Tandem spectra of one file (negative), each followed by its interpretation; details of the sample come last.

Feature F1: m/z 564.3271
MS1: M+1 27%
224.0679:5[C7H15NO5P-] 242.0784:3 279.2310:100[C18H31O2-] 504.3065:67[C25H47NO7P- (loss of C2H4O2)]
Call: Level 3: LPC 18:2 | C26H50NO7P | [M+HCOO]-. Retention 1.9 min. CE 25.

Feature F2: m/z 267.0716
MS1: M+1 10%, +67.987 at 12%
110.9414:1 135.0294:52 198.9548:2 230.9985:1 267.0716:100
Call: [M-H]- of C10H12N4O5: Inosine, O=c1nc[nH]c2c1ncn2C1OC(CO)C(O)C1O. Class: Purine nucleosides. Confidence 0.91. Retention 1.9 min. CE 25.
Structure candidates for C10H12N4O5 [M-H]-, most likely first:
Inosine, O=c1nc[nH]c2c1ncn2C1OC(CO)C(O)C1O, p=91%
none of these, p=9%

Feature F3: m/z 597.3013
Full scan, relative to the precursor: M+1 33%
152.9940:20[C3H6O5P-] 222.7441:1 241.0106:15[C6H10O8P-] 281.2467:33[C18H33O2-] 315.0466:13[C9H16O10P-] 410.2769:2 417.2375:7[C21H38O6P-] 597.3015:100[precursor]
Call: Fragments are those of a lysophosphatidylinositol. Mass fits LPI 18:1, C27H51O12P, as [M-H]-. The chain is known only by its carbons and double bonds. Retention 1.9 min. CE 25.

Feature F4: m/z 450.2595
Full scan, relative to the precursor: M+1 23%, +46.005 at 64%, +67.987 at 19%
105.9157:3 196.0366:9[C5H11NO5P-] 205.1453:3 227.1433:12[C16H19O-] 229.9949:6 235.8232:4 245.9692:7 253.1871:6 253.2153:100[C16H29O2-] 297.9835:11 418.8962:3 437.1695:3 450.2602:35[precursor]
Call: Fragments are those of a lysophosphatidylethanolamine. Mass fits LPE 16:1, C21H42NO7P, as [M-H]-. The chain is known only by its carbons and double bonds. Retention 1.9 min. CE 25.

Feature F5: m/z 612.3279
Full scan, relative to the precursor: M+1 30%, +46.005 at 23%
94.9821:21 103.9510:16 153.1707:19 229.9708:19 245.9852:19 279.2318:52[C18H31O2-] 283.2406:42[C21H31-] 303.2304:37[C20H31O2-] 327.2309:100[C22H31O2-] 476.2707:45 544.2603:30 552.3049:81[C29H47NO7P- (loss of C2H4O2)]
Call: [M+HCOO]- of LPC 22:6, C30H50NO7P (rule-based lipid annotation). Retention 1.8 min. CE 25.

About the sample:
Sample origin: Mus musculus
MS platform: Thermo Q Exactive Plus Orbitrap
Run details: method: negative mode, reversed phase C18; treatment: normal diet; genotype: LBP overexpression knock-in (LBP KI/KI); time: 16 weeks; material: liver; chromatography: Reversed phase; ACQUITY UPLC CSH C18 (100 x 2.1mm,1.7um)
Dataset: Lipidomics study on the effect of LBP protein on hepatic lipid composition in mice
